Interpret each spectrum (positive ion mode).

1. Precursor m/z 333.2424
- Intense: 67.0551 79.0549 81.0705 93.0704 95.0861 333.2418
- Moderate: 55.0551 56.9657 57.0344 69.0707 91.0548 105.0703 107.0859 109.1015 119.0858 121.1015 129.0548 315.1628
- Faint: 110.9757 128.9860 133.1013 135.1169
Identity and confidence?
Composition C21H33O3+; not identified further. Energy setting: 27.5.
Fragment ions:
- 55.0551 = C4H7+
- 57.0344 = C3H5O+
- 67.0551 = C5H7+
- 69.0707 = C5H9+
- 79.0549 = C6H7+
- 81.0705 = C6H9+
- 91.0548 = C7H7+
- 93.0704 = C7H9+
- 95.0861 = C7H11+
- 105.0703 = C8H9+
- 107.0859 = C8H11+
- 109.1015 = C8H13+
- 119.0858 = C9H11+
- 121.1015 = C9H13+
- 129.0548 = C6H9O3+
- 133.1013 = C10H13+
- 135.1169 = C10H15+ loss of C11H18O3
- 333.2418 = C21H33O3+ (precursor)

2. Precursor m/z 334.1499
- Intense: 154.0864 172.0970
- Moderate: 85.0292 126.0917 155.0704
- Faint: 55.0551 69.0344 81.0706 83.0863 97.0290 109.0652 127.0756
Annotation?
Composition C14H24NO8+; not identified further. Energy setting: 27.5.
Fragment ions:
- 55.0551 = C4H7+
- 69.0344 = C4H5O+
- 81.0706 = C6H9+
- 83.0863 = C6H11+
- 85.0292 = C4H5O2+
- 97.0290 = C5H5O2+
- 109.0652 = C7H9O+
- 126.0917 = C7H12NO+
- 127.0756 = C7H11O2+
- 154.0864 = C8H12NO2+ loss of C6H12O6
- 155.0704 = C8H11O3+ loss of C6H13NO5
- 172.0970 = C8H14NO3+ loss of C6H10O5

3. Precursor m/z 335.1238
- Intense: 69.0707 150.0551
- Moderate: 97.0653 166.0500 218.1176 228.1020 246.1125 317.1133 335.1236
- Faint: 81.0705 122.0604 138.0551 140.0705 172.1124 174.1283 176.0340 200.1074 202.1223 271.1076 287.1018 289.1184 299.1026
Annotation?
Composition C16H19N2O6+; not identified further. Energy setting: 27.5.
Fragment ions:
- 69.0707 = C5H9+
- 81.0705 = C6H9+
- 97.0653 = C6H9O+
- 122.0604 = C7H8NO+
- 138.0551 = C7H8NO2+ loss of C9H11NO4
- 140.0705 = C7H10NO2+ loss of C9H9NO4
- 150.0551 = C8H8NO2+ loss of C8H11NO4
- 166.0500 = C8H8NO3+ loss of C8H11NO3
- 172.1124 = C12H14N+ loss of C4H5NO6
- 174.1283 = C12H16N+ loss of C4H3NO6
- 176.0340 = C9H6NO3+ loss of C7H13NO3
- 200.1074 = C13H14NO+ loss of C3H5NO5
- 202.1223 = C13H16NO+ loss of C3H3NO5
- 218.1176 = C13H16NO2+ loss of C3H3NO4
- 228.1020 = C14H14NO2+ loss of C2H5NO4
- 246.1125 = C14H16NO3+ loss of C2H3NO3
- 271.1076 = C15H15N2O3+ loss of CH2O2 + H2O
- 289.1184 = C15H17N2O4+ loss of CH2O2
- 299.1026 = C16H15N2O4+ loss of 2 H2O
- 317.1133 = C16H17N2O5+ loss of H2O
- 335.1236 = C16H19N2O6+ (precursor)

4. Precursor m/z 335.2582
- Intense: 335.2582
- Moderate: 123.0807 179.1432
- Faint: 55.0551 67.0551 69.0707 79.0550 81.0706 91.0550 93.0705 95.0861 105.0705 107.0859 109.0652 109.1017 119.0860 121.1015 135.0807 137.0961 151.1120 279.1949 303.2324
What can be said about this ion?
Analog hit: FA 18:3 methyl ester | [M+H]+ | delta +42.0106 | +C2H2O. So [M+H]+ of C21H34O3. The link is tentative. Energy setting: 27.5.
Fragment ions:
- 55.0551 = C4H7+
- 67.0551 = C5H7+
- 69.0707 = C5H9+
- 79.0550 = C6H7+
- 81.0706 = C6H9+
- 91.0550 = C7H7+
- 93.0705 = C7H9+
- 95.0861 = C7H11+
- 105.0705 = C8H9+
- 107.0859 = C8H11+
- 109.0652 = C7H9O+
- 109.1017 = C8H13+
- 119.0860 = C9H11+
- 121.1015 = C9H13+
- 123.0807 = C8H11O+
- 135.0807 = C9H11O+
- 137.0961 = C9H13O+ loss of C12H22O2
- 151.1120 = C10H15O+ loss of C11H20O2
- 179.1432 = C12H19O+ loss of C9H16O2
- 303.2324 = C20H31O2+ loss of CH4O
- 335.2582 = C21H35O3+ (precursor)

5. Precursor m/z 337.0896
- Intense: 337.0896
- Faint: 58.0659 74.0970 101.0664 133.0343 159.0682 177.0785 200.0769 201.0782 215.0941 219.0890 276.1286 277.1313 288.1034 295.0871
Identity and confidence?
Not annotated. Energy setting: 27.5.

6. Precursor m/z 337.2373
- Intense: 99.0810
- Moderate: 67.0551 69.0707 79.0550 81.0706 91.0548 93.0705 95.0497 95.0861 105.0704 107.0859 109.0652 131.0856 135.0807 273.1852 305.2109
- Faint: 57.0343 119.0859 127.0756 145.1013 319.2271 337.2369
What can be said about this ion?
Composition C20H33O4+; not identified further. Energy setting: 27.5.
Fragment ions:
- 57.0343 = C3H5O+
- 67.0551 = C5H7+
- 69.0707 = C5H9+
- 79.0550 = C6H7+
- 81.0706 = C6H9+
- 91.0548 = C7H7+
- 93.0705 = C7H9+
- 95.0497 = C6H7O+
- 95.0861 = C7H11+
- 99.0810 = C6H11O+
- 105.0704 = C8H9+
- 107.0859 = C8H11+
- 109.0652 = C7H9O+
- 119.0859 = C9H11+
- 127.0756 = C7H11O2+
- 131.0856 = C10H11+
- 135.0807 = C9H11O+
- 145.1013 = C11H13+ loss of C9H20O4
- 273.1852 = C18H25O2+ loss of C2H8O2
- 305.2109 = C19H29O3+ loss of CH4O
- 319.2271 = C20H31O3+ loss of H2O
- 337.2369 = C20H33O4+ (precursor)

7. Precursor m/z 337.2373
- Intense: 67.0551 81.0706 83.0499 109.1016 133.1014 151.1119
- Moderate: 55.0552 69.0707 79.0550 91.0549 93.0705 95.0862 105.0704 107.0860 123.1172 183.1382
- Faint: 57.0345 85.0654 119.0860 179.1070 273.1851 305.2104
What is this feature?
Composition C20H33O4+; not identified further. Energy setting: 27.5.
Fragment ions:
- 55.0552 = C4H7+
- 57.0345 = C3H5O+
- 67.0551 = C5H7+
- 69.0707 = C5H9+
- 79.0550 = C6H7+
- 81.0706 = C6H9+
- 83.0499 = C5H7O+
- 85.0654 = C5H9O+
- 91.0549 = C7H7+
- 93.0705 = C7H9+
- 95.0862 = C7H11+
- 105.0704 = C8H9+
- 107.0860 = C8H11+
- 109.1016 = C8H13+
- 119.0860 = C9H11+
- 123.1172 = C9H15+
- 133.1014 = C10H13+
- 151.1119 = C10H15O+ loss of C10H18O3
- 179.1070 = C11H15O2+ loss of C9H18O2
- 183.1382 = C11H19O2+ loss of C9H14O2
- 273.1851 = C18H25O2+ loss of C2H8O2

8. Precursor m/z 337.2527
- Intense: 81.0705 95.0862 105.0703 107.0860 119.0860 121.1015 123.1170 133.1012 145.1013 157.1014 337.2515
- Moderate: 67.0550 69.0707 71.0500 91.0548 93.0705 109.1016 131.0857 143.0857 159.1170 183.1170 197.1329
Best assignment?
Best ion formula, uncertain: C24H33O+. Energy setting: 27.5.
Fragment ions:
- 67.0550 = C5H7+
- 69.0707 = C5H9+
- 71.0500 = C4H7O+
- 81.0705 = C6H9+
- 91.0548 = C7H7+
- 93.0705 = C7H9+
- 95.0862 = C7H11+
- 105.0703 = C8H9+
- 107.0860 = C8H11+
- 109.1016 = C8H13+
- 119.0860 = C9H11+
- 121.1015 = C9H13+
- 123.1170 = C9H15+
- 131.0857 = C10H11+
- 133.1012 = C10H13+
- 143.0857 = C11H11+ loss of C13H22O
- 145.1013 = C11H13+ loss of C13H20O
- 157.1014 = C12H13+ loss of C12H20O
- 159.1170 = C12H15+ loss of C12H18O
- 183.1170 = C14H15+ loss of C10H18O
- 197.1329 = C15H17+ loss of C9H16O
- 337.2515 = C24H33O+ (precursor)

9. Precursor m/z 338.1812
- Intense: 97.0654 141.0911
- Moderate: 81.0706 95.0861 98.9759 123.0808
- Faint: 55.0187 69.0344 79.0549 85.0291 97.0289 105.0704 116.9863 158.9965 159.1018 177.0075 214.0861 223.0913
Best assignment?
Ion C14H28NO8+, likely [M+NH4]+ of C14H24O8; structure open. Energy setting: 27.5.
Fragment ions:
- 55.0187 = C3H3O+
- 69.0344 = C4H5O+
- 79.0549 = C6H7+
- 81.0706 = C6H9+
- 85.0291 = C4H5O2+
- 95.0861 = C7H11+
- 97.0289 = C5H5O2+
- 97.0654 = C6H9O+
- 105.0704 = C8H9+
- 123.0808 = C8H11O+
- 141.0911 = C8H13O2+ loss of C6H15NO6
- 159.1018 = C8H15O3+ loss of C6H13NO5

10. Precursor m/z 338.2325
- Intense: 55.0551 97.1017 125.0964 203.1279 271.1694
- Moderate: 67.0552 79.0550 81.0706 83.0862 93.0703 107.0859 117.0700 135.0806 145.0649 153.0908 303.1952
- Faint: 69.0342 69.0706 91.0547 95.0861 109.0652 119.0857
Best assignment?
Ion C19H32NO4+, likely [M+NH4]+ of C19H28O4; structure open. Energy setting: 27.5.
Fragment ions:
- 55.0551 = C4H7+
- 67.0552 = C5H7+
- 69.0342 = C4H5O+
- 69.0706 = C5H9+
- 79.0550 = C6H7+
- 81.0706 = C6H9+
- 83.0862 = C6H11+
- 91.0547 = C7H7+
- 93.0703 = C7H9+
- 95.0861 = C7H11+
- 97.1017 = C7H13+
- 107.0859 = C8H11+
- 109.0652 = C7H9O+
- 117.0700 = C9H9+
- 119.0857 = C9H11+
- 125.0964 = C8H13O+
- 135.0806 = C9H11O+
- 145.0649 = C10H9O+ loss of C9H23NO3
- 153.0908 = C9H13O2+ loss of C10H19NO2
- 203.1279 = C10H19O4+ loss of C9H13N
- 271.1694 = C18H23O2+ loss of CH9NO2
- 303.1952 = C19H27O3+ loss of H2O + NH3

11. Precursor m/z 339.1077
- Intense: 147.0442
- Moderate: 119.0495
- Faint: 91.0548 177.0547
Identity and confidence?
Composition C16H19O8+; not identified further. Energy setting: 27.5.
Fragment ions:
- 91.0548 = C7H7+
- 119.0495 = C8H7O+
- 147.0442 = C9H7O2+ loss of C7H12O6
- 177.0547 = C10H9O3+ loss of C6H10O5

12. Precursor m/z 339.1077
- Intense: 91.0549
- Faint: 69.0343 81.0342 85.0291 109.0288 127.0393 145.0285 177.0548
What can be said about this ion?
Composition C16H19O8+; not identified further. Energy setting: 27.5.
Fragment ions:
- 69.0343 = C4H5O+
- 81.0342 = C5H5O+
- 85.0291 = C4H5O2+
- 91.0549 = C7H7+
- 109.0288 = C6H5O2+
- 127.0393 = C6H7O3+
- 145.0285 = C9H5O2+ loss of C7H14O6
- 177.0548 = C10H9O3+ loss of C6H10O5
Ranked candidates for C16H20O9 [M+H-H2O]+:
- O=C(O)CC(=O)OCC1OC(OCc2ccccc2)C(O)C(O)C1O 0.30
- other 0.70

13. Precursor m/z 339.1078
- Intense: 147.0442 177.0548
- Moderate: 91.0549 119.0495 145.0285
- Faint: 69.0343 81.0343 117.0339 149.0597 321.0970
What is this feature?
Level 3: related to the [M+H-H2O]+ ion of Glucopyranose, 1-O-[(2E)-3-(2-hydroxyphenyl)-1-oxo-2-propen-1-yl]-, O=C(C=Cc1ccccc1O)OC1OC(CO)C(O)C(O)C1O, with +CH2O (+30.0106 Da). Ion formula C16H19O8+. The formula is firmer than the structure. Energy setting: 27.5.
Fragment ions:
- 69.0343 = C4H5O+
- 81.0343 = C5H5O+
- 91.0549 = C7H7+
- 119.0495 = C8H7O+
- 147.0442 = C9H7O2+ loss of C7H12O6
- 149.0597 = C9H9O2+ loss of C7H10O6
- 177.0548 = C10H9O3+ loss of C6H10O5
- 321.0970 = C16H17O7+ loss of H2O

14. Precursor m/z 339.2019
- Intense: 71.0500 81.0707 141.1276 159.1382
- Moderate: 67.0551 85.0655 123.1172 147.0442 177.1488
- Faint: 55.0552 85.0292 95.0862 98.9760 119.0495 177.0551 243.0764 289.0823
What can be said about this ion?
Ion C15H31O8+, likely [M+H]+ of C15H30O8; structure open. Energy setting: 27.5.
Fragment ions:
- 55.0552 = C4H7+
- 67.0551 = C5H7+
- 71.0500 = C4H7O+
- 81.0707 = C6H9+
- 85.0292 = C4H5O2+
- 85.0655 = C5H9O+
- 95.0862 = C7H11+
- 119.0495 = C8H7O+
- 123.1172 = C9H15+
- 141.1276 = C9H17O+ loss of C6H14O7
- 147.0442 = C9H7O2+ loss of C6H24O6
- 159.1382 = C9H19O2+ loss of C6H12O6
- 177.0551 = C10H9O3+ loss of C5H22O5
- 177.1488 = C9H21O3+ loss of C6H10O5

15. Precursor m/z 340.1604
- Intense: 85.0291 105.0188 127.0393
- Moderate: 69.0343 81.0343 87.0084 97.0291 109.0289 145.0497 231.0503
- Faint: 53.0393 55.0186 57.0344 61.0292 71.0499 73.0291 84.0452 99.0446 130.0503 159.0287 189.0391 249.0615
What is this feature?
Ion C13H26NO9+, likely [M+NH4]+ of C13H22O9; structure open. Energy setting: 27.5.
Fragment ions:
- 53.0393 = C4H5+
- 55.0186 = C3H3O+
- 57.0344 = C3H5O+
- 61.0292 = C2H5O2+
- 69.0343 = C4H5O+
- 71.0499 = C4H7O+
- 73.0291 = C3H5O2+
- 81.0343 = C5H5O+
- 85.0291 = C4H5O2+
- 87.0084 = C3H3O3+
- 97.0291 = C5H5O2+
- 99.0446 = C5H7O2+
- 105.0188 = C3H5O4+
- 109.0289 = C6H5O2+
- 127.0393 = C6H7O3+
- 145.0497 = C6H9O4+ loss of C7H17NO5
- 159.0287 = C6H7O5+ loss of C7H19NO4
Ranked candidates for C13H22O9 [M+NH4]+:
- CCCCOC1OC(COC(=O)CC(=O)O)C(O)C(O)C1O (in silico) 0.11
- CC(C)COC1OC(COC(=O)CC(=O)O)C(O)C(O)C1O (in silico) 0.03
- other 0.86

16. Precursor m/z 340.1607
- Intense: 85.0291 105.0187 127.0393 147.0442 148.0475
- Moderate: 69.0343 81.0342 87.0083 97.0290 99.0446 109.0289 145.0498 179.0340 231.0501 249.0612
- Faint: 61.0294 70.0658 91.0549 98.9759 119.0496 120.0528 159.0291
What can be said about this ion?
Ion C13H26NO9+, likely [M+NH4]+ of C13H22O9; structure open. Energy setting: 27.5.
Fragment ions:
- 61.0294 = C2H5O2+
- 69.0343 = C4H5O+
- 81.0342 = C5H5O+
- 85.0291 = C4H5O2+
- 87.0083 = C3H3O3+
- 91.0549 = C7H7+
- 97.0290 = C5H5O2+
- 99.0446 = C5H7O2+
- 105.0187 = C3H5O4+
- 109.0289 = C6H5O2+
- 119.0496 = C8H7O+
- 127.0393 = C6H7O3+
- 145.0498 = C6H9O4+ loss of C7H17NO5
- 147.0442 = C9H7O2+ loss of C4H19NO7
- 159.0291 = C6H7O5+ loss of C7H19NO4
- 179.0340 = C9H7O4+ loss of C4H19NO5
Ranked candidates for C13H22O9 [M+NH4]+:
- CCCCOC1OC(COC(=O)CC(=O)O)C(O)C(O)C1O (in silico) 0.11
- CC(C)COC1OC(COC(=O)CC(=O)O)C(O)C(O)C1O (in silico) 0.03
- other 0.86

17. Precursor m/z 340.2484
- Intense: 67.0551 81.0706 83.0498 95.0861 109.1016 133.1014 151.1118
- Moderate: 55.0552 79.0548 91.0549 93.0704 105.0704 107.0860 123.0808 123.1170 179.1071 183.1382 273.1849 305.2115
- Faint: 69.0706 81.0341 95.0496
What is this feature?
Ion C19H34NO4+, likely [M+NH4]+ of C19H30O4; structure open. Energy setting: 27.5.
Fragment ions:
- 55.0552 = C4H7+
- 67.0551 = C5H7+
- 69.0706 = C5H9+
- 79.0548 = C6H7+
- 81.0341 = C5H5O+
- 81.0706 = C6H9+
- 83.0498 = C5H7O+
- 91.0549 = C7H7+
- 93.0704 = C7H9+
- 95.0496 = C6H7O+
- 95.0861 = C7H11+
- 105.0704 = C8H9+
- 107.0860 = C8H11+
- 109.1016 = C8H13+
- 123.0808 = C8H11O+
- 123.1170 = C9H15+
- 133.1014 = C10H13+
- 151.1118 = C10H15O+ loss of C9H19NO3
- 179.1071 = C11H15O2+ loss of C8H19NO2
- 183.1382 = C11H19O2+ loss of C8H15NO2
- 273.1849 = C18H25O2+ loss of CH9NO2
- 305.2115 = C19H29O3+ loss of H2O + NH3

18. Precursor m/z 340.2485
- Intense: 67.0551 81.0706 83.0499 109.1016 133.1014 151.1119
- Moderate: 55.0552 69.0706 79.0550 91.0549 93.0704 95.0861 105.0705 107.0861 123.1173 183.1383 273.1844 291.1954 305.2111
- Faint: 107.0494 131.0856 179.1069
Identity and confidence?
Ion C19H34NO4+, likely [M+NH4]+ of C19H30O4; structure open. Energy setting: 27.5.
Fragment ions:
- 55.0552 = C4H7+
- 67.0551 = C5H7+
- 69.0706 = C5H9+
- 79.0550 = C6H7+
- 81.0706 = C6H9+
- 83.0499 = C5H7O+
- 91.0549 = C7H7+
- 93.0704 = C7H9+
- 95.0861 = C7H11+
- 105.0705 = C8H9+
- 107.0494 = C7H7O+
- 107.0861 = C8H11+
- 109.1016 = C8H13+
- 123.1173 = C9H15+
- 131.0856 = C10H11+
- 133.1014 = C10H13+
- 151.1119 = C10H15O+ loss of C9H19NO3
- 179.1069 = C11H15O2+ loss of C8H19NO2
- 183.1383 = C11H19O2+ loss of C8H15NO2
- 291.1954 = C18H27O3+ loss of CH7NO
- 305.2111 = C19H29O3+ loss of H2O + NH3

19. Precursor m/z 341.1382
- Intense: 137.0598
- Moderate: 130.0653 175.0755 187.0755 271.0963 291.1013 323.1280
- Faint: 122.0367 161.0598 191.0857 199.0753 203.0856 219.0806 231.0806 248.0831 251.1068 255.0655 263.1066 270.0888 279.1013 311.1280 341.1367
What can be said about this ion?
Composition C20H21O5+; not identified further. Energy setting: 27.5.
Fragment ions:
- 137.0598 = C8H9O2+
- 161.0598 = C10H9O2+ loss of C10H12O3
- 175.0755 = C11H11O2+ loss of C9H10O3
- 187.0755 = C12H11O2+ loss of C8H10O3
- 191.0857 = C15H11+ loss of C5H10O5
- 199.0753 = C13H11O2+ loss of C7H10O3
- 203.0856 = C16H11+ loss of C4H10O5
- 219.0806 = C16H11O+ loss of C4H10O4
- 231.0806 = C17H11O+ loss of C3H10O4
- 251.1068 = C17H15O2+ loss of C3H6O3
- 255.0655 = C15H11O4+ loss of C5H10O
- 263.1066 = C18H15O2+ loss of C2H6O3
- 270.0888 = C16H14O4+•
- 271.0963 = C16H15O4+ loss of C4H6O
- 279.1013 = C18H15O3+ loss of C2H6O2
- 311.1280 = C19H19O4+ loss of CH2O
- 323.1280 = C20H19O4+ loss of H2O
- 341.1367 = C20H21O5+ (precursor)

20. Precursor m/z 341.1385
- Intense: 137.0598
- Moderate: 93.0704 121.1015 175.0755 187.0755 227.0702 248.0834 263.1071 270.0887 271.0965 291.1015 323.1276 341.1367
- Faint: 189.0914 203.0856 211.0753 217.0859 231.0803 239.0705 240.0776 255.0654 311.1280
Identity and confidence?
Composition C20H21O5+; not identified further. Energy setting: 27.5.
Fragment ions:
- 93.0704 = C7H9+
- 121.1015 = C9H13+
- 137.0598 = C8H9O2+
- 175.0755 = C11H11O2+ loss of C9H10O3
- 187.0755 = C12H11O2+ loss of C8H10O3
- 189.0914 = C12H13O2+ loss of C8H8O3
- 203.0856 = C16H11+ loss of C4H10O5
- 211.0753 = C14H11O2+ loss of C6H10O3
- 217.0859 = C13H13O3+ loss of C7H8O2
- 227.0702 = C14H11O3+ loss of C6H10O2
- 231.0803 = C17H11O+ loss of C3H10O4
- 239.0705 = C15H11O3+ loss of C5H10O2
- 248.0834 = C17H12O2+•
- 255.0654 = C15H11O4+ loss of C5H10O
- 263.1071 = C18H15O2+ loss of C2H6O3
- 270.0887 = C16H14O4+•
- 271.0965 = C16H15O4+ loss of C4H6O
- 291.1015 = C19H15O3+ loss of CH6O2
- 311.1280 = C19H19O4+ loss of CH2O
- 323.1276 = C20H19O4+ loss of H2O
- 341.1367 = C20H21O5+ (precursor)

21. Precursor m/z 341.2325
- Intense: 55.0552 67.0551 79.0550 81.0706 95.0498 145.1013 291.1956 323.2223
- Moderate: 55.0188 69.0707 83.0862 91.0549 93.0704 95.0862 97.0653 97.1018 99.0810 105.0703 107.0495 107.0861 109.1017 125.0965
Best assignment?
Composition C19H33O5+; not identified further. Energy setting: 27.5.
Fragment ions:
- 55.0188 = C3H3O+
- 55.0552 = C4H7+
- 67.0551 = C5H7+
- 69.0707 = C5H9+
- 79.0550 = C6H7+
- 81.0706 = C6H9+
- 83.0862 = C6H11+
- 91.0549 = C7H7+
- 93.0704 = C7H9+
- 95.0498 = C6H7O+
- 95.0862 = C7H11+
- 97.0653 = C6H9O+
- 97.1018 = C7H13+
- 99.0810 = C6H11O+
- 105.0703 = C8H9+
- 107.0495 = C7H7O+
- 107.0861 = C8H11+
- 109.1017 = C8H13+
- 125.0965 = C8H13O+
- 145.1013 = C11H13+ loss of C8H20O5
- 291.1956 = C18H27O3+ loss of CH6O2
- 323.2223 = C19H31O4+ loss of H2O

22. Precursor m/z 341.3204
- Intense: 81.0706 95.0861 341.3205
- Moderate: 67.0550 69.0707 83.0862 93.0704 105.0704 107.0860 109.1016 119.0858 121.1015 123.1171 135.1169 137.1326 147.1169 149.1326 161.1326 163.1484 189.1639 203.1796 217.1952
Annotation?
Composition C25H41+; not identified further. Energy setting: 27.5.
Fragment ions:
- 67.0550 = C5H7+
- 69.0707 = C5H9+
- 81.0706 = C6H9+
- 83.0862 = C6H11+
- 93.0704 = C7H9+
- 95.0861 = C7H11+
- 105.0704 = C8H9+
- 107.0860 = C8H11+
- 109.1016 = C8H13+
- 119.0858 = C9H11+
- 121.1015 = C9H13+
- 123.1171 = C9H15+
- 135.1169 = C10H15+
- 137.1326 = C10H17+
- 147.1169 = C11H15+ loss of C14H26
- 149.1326 = C11H17+ loss of C14H24
- 161.1326 = C12H17+ loss of C13H24
- 163.1484 = C12H19+ loss of C13H22
- 189.1639 = C14H21+ loss of C11H20
- 203.1796 = C15H23+ loss of C10H18
- 217.1952 = C16H25+ loss of C9H16
- 341.3205 = C25H41+ (precursor)

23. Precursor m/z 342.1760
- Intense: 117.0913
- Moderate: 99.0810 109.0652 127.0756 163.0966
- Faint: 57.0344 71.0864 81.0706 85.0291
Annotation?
Ion C13H28NO9+, likely [M+NH4]+ of C13H24O9; structure open. Class: Fatty Acyls. Energy setting: 27.5.
Fragment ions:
- 57.0344 = C3H5O+
- 71.0864 = C5H11+
- 81.0706 = C6H9+
- 85.0291 = C4H5O2+
- 99.0810 = C6H11O+
- 109.0652 = C7H9O+
- 117.0913 = C6H13O2+
- 127.0756 = C7H11O2+
- 163.0966 = C7H15O4+ loss of C6H13NO5

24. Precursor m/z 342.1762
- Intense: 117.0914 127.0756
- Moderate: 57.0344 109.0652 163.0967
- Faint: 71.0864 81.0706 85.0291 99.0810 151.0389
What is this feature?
Ion C13H28NO9+, likely [M+NH4]+ of C13H24O9; structure open. Energy setting: 27.5.
Fragment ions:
- 57.0344 = C3H5O+
- 71.0864 = C5H11+
- 81.0706 = C6H9+
- 85.0291 = C4H5O2+
- 99.0810 = C6H11O+
- 109.0652 = C7H9O+
- 117.0914 = C6H13O2+
- 127.0756 = C7H11O2+
- 151.0389 = C8H7O3+ loss of C5H21NO6
- 163.0967 = C7H15O4+ loss of C6H13NO5

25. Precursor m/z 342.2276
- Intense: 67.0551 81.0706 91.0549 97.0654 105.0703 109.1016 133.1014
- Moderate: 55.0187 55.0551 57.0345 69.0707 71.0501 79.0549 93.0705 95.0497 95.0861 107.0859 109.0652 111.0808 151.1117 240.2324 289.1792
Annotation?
Composition C18H32NO5+; not identified further. Energy setting: 27.5.
Fragment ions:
- 55.0187 = C3H3O+
- 55.0551 = C4H7+
- 57.0345 = C3H5O+
- 67.0551 = C5H7+
- 69.0707 = C5H9+
- 71.0501 = C4H7O+
- 79.0549 = C6H7+
- 81.0706 = C6H9+
- 91.0549 = C7H7+
- 93.0705 = C7H9+
- 95.0497 = C6H7O+
- 95.0861 = C7H11+
- 97.0654 = C6H9O+
- 105.0703 = C8H9+
- 107.0859 = C8H11+
- 109.0652 = C7H9O+
- 109.1016 = C8H13+
- 111.0808 = C7H11O+
- 133.1014 = C10H13+
- 151.1117 = C10H15O+ loss of C8H17NO4
- 240.2324 = C15H30NO+ loss of C3H2O4

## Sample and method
Species named by the depositors: Calystegia hederacea
Acquired on: Q Exactive
Title: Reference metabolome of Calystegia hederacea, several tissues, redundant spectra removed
